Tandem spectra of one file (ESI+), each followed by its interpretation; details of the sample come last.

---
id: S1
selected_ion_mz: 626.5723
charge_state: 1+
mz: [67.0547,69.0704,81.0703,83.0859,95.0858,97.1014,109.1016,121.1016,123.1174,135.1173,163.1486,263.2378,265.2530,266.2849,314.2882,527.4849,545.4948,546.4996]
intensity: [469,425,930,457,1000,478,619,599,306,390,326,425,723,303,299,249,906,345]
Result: Ion formula C38H76NO5+; adduct and structure open. (p = 0.90). Eluted at 436 s.
Peaks:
- 67.0547: C5H7+
- 69.0704: C5H9+
- 81.0703: C6H9+
- 83.0859: C6H11+
- 95.0858: C7H11+
- 97.1014: C7H13+
- 109.1016: C8H13+
- 123.1174: C9H15+
- 135.1173: C10H15+
- 163.1486: C12H19+
- 263.2378: C18H31O+
- 265.2530: C18H33O+
- 266.2849: C18H36N+
- 527.4849: C36H63O2+
- 545.4948: C36H65O3+

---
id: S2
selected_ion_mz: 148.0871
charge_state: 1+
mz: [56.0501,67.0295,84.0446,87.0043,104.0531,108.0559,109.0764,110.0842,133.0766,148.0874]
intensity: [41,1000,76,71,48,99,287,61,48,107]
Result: Ion formula C8H10N3+; adduct and structure open. (p = 0.92). Eluted at 438 s.
Peaks:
- 56.0501: C3H6N+
- 67.0295: C3H3N2+
- 108.0559: C5H6N3+
- 109.0764: C6H9N2+
- 148.0874: precursor

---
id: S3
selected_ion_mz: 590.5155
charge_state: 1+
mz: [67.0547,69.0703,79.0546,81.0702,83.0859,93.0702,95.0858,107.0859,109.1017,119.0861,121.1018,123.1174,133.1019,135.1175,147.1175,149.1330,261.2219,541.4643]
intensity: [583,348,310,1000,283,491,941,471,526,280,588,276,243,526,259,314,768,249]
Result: Likely formula C37H64O4 ([M+NH4]+, ion C37H68NO4+). (p = 0.81). Eluted at 454 s.
Peaks:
- 67.0547: C5H7+
- 69.0703: C5H9+
- 79.0546: C6H7+
- 81.0702: C6H9+
- 83.0859: C6H11+
- 93.0702: C7H9+
- 95.0858: C7H11+
- 107.0859: C8H11+
- 109.1017: C8H13+
- 119.0861: C9H11+
- 123.1174: C9H15+
- 133.1019: C10H13+
- 135.1175: C10H15+
- 147.1175: C11H15+
- 149.1330: C11H17+
- 261.2219: C18H29O+
- 541.4643: C36H61O3+

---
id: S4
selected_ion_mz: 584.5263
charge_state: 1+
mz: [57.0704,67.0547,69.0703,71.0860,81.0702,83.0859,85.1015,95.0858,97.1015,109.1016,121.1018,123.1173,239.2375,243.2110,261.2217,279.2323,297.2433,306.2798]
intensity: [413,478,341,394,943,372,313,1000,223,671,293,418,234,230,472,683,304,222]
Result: Ion formula C35H70NO5+; adduct and structure open. (p = 0.92). Eluted at 455 s.
Peaks:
- 57.0704: C4H9+
- 67.0547: C5H7+
- 69.0703: C5H9+
- 71.0860: C5H11+
- 81.0702: C6H9+
- 83.0859: C6H11+
- 85.1015: C6H13+
- 95.0858: C7H11+
- 97.1015: C7H13+
- 109.1016: C8H13+
- 123.1173: C9H15+
- 239.2375: C16H31O+
- 243.2110: C18H27+
- 261.2217: C18H29O+
- 279.2323: C18H31O2+
- 297.2433: C18H33O3+
- 306.2798: C20H36NO+

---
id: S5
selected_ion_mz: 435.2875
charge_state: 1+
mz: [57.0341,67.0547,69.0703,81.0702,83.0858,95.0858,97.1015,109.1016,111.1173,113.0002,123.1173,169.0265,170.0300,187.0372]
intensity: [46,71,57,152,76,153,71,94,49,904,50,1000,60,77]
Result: Likely formula C22H43O6P ([M+H]+, ion C22H44O6P+). (p = 0.98). Eluted at 458 s.
Peaks:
- 57.0341: C3H5O+
- 67.0547: C5H7+
- 69.0703: C5H9+
- 81.0702: C6H9+
- 83.0858: C6H11+
- 95.0858: C7H11+
- 97.1015: C7H13+
- 109.1016: C8H13+
- 111.1173: C8H15+
- 113.0002: CH6O4P+
- 123.1173: C9H15+
- 169.0265: C4H10O5P+
- 187.0372: C4H12O6P+
Candidates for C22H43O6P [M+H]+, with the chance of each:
- CCCCCCCCC=CCCCCCCC=COCC(O)COP(=O)(O)OC (in silico): 15%
- not listed: 85%

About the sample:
Source: Mus musculus
Mass spectrometer: Q-Exactive
Study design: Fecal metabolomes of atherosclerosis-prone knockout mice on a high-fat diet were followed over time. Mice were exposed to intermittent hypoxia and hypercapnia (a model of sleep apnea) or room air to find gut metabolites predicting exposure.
Material: feces
Project: assorted dataset
Accession: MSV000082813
